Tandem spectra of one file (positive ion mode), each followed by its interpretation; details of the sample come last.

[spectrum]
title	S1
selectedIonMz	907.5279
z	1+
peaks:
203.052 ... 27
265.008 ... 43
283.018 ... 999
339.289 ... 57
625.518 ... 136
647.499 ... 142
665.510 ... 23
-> Ion C47H81NaO13P+, likely [M+Na]+ of C47H81O13P; structure open. Likely class: Glycerophospholipids. Confidence 0.98. RT = 2886 s

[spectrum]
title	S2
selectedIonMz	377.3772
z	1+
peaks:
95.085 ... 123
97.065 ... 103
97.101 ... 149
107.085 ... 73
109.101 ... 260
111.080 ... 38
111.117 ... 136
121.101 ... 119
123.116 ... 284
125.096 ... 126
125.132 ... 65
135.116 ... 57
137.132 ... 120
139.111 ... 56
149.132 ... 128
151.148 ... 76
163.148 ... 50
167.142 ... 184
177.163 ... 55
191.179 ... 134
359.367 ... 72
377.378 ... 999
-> Ion formula probably C26H49O+. Confidence 0.81. RT = 2959 s

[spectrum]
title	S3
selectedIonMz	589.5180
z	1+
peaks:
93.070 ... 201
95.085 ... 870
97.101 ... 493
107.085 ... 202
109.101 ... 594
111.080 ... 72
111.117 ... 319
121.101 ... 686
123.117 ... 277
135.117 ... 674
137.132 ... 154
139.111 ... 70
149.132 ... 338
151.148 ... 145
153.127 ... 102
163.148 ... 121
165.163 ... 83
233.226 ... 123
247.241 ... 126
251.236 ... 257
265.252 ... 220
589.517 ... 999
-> Ion C38H69O4+, likely [M+H-H2O]+ of C38H70O5; structure open. Likely class: Glycerolipids. Confidence 0.94. RT = 2976 s

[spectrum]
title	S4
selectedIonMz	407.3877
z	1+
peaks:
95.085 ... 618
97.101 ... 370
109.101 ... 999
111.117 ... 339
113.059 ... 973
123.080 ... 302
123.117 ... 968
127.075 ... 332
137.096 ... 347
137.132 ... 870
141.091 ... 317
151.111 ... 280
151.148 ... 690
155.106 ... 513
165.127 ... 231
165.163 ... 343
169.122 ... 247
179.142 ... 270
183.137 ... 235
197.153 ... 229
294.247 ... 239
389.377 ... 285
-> Composition C27H51O2+; not identified further. Confidence 0.94. RT = 2983 s

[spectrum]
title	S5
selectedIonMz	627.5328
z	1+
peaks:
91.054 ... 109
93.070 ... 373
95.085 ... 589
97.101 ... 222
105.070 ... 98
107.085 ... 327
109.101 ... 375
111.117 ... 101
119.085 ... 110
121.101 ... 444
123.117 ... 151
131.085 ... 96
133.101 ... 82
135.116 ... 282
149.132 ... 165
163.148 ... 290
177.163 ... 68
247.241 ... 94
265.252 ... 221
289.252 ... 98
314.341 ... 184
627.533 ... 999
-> Ion C41H71O4+, likely [M+H-H2O]+ of C41H72O5; structure open. Likely class: Glycerolipids. Confidence 0.99. RT = 2991 s

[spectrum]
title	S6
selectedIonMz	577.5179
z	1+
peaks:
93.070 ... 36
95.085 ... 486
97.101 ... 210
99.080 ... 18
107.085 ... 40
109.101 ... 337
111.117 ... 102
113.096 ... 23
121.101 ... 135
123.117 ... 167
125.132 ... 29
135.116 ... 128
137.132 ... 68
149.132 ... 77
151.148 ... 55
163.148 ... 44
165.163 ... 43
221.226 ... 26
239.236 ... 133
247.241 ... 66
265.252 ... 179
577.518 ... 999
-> Composition C37H69O4+; not identified further. Likely class: Glycerolipids. Confidence 1.00. RT = 3026 s

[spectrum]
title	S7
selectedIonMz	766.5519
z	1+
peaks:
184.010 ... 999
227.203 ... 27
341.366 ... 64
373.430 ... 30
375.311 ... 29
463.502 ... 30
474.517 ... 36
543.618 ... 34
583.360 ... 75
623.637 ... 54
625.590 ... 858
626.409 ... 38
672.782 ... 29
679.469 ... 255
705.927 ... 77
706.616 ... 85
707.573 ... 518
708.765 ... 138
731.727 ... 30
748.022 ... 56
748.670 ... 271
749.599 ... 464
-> Unknown. RT = 3062 s

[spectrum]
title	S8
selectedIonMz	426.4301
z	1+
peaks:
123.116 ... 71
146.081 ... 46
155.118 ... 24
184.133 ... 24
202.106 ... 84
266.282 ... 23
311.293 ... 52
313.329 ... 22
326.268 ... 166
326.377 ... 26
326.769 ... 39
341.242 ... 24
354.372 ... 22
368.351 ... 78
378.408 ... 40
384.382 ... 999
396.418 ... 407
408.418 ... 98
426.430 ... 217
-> Composition C27H56NO2+; not identified further. Confidence 0.97. RT = 3112 s

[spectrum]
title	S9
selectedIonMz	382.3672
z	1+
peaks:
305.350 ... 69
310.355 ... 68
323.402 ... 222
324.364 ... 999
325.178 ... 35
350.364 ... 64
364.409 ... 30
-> Composition C24H48NO2+; not identified further. Confidence 0.98. RT = 3127 s

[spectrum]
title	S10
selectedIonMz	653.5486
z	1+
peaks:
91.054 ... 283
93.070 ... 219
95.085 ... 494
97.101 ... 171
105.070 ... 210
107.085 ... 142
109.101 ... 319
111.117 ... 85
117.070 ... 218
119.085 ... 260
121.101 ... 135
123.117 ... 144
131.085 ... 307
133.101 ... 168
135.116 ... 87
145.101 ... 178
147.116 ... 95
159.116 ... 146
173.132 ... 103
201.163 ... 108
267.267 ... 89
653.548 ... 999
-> Composition C43H73O4+; not identified further. Likely class: Glycerolipids. Confidence 0.98. RT = 3140 s

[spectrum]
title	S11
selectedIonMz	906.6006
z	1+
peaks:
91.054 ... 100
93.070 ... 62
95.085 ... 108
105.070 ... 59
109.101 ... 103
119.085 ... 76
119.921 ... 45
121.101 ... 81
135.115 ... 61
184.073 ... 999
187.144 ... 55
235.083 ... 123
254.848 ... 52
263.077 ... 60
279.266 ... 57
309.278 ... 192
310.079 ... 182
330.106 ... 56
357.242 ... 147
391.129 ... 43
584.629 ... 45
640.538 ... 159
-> [M+H]+ of PC 46:12, C54H84NO8P (rule-based lipid annotation). Sum composition; the individual chains are not resolved. RT = 3177 s

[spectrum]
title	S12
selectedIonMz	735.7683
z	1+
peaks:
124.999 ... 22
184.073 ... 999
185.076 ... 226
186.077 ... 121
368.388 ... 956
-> No confident match or formula. RT = 3196 s

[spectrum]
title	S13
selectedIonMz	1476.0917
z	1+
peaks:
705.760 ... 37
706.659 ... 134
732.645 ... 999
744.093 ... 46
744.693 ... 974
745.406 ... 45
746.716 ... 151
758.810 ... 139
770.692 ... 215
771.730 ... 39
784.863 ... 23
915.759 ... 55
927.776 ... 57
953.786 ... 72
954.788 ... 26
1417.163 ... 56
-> Not annotated. RT = 3224 s

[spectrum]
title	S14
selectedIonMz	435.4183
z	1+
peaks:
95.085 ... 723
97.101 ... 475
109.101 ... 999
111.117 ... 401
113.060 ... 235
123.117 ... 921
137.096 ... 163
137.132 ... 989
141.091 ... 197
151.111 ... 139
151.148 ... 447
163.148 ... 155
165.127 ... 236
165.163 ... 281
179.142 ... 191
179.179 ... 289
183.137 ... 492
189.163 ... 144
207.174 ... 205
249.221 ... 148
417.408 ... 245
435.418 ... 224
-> Composition C29H55O2+; not identified further. Confidence 0.93. RT = 3228 s

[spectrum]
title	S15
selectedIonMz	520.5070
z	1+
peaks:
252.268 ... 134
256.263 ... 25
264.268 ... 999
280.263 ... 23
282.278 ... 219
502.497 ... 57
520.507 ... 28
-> Head-group and chain ions give ceramide: Cer 18:1;O2/16:0, C34H67NO3, [M+H-H2O]+. Double-bond positions are not determined. RT = 3232 s

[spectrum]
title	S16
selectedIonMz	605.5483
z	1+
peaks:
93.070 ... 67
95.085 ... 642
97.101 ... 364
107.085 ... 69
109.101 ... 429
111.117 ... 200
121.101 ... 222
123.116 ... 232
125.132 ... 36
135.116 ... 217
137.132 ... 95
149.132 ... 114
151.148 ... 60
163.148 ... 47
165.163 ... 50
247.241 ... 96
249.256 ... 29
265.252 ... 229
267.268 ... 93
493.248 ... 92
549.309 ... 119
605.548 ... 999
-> Ion C39H73O4+, likely [M+H-H2O]+ of C39H74O5; structure open. Likely class: Glycerolipids. Confidence 0.95. RT = 3245 s

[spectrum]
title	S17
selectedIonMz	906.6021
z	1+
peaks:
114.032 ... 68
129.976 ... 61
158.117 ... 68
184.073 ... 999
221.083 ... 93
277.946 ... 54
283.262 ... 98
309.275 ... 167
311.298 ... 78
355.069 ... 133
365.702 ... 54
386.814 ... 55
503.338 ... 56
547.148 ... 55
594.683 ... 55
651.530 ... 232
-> Level 3: PC 46:12 | C54H84NO8P | [M+H]+. RT = 3248 s

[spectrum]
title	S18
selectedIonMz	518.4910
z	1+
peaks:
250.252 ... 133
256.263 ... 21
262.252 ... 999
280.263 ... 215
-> Composition C34H64NO2+; not identified further. Confidence 1.00. RT = 3276 s

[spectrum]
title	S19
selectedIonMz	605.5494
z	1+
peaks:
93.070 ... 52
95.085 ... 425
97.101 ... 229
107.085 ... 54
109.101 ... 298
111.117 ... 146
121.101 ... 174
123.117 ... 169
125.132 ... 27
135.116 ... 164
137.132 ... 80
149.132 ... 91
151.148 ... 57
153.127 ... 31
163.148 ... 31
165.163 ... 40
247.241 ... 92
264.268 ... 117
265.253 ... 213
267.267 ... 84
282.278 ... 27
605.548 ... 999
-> Ion C39H73O4+, likely [M+H-H2O]+ of C39H74O5; structure open. Likely class: Glycerolipids. Confidence 0.95. RT = 3370 s

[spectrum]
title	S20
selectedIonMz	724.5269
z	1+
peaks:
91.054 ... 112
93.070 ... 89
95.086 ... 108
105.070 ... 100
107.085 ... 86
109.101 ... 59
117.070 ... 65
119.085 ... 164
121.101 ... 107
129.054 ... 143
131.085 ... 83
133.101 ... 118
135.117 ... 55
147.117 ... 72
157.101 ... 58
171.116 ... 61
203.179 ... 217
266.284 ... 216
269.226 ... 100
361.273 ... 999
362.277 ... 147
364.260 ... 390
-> Composition C41H75NO7P+; not identified further. Likely class: Glycerophospholipids. Confidence 1.00. RT = 3390 s

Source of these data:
Sample origin: Homo sapiens
MS platform: LTQ Orbitrap Velos
Sample metadata: material: primary lung fibroblasts; treatment: icMERS-CoV infection; method: lipidomics LC-MS/MS, HSST3 column, positive mode; time: 36 h
Data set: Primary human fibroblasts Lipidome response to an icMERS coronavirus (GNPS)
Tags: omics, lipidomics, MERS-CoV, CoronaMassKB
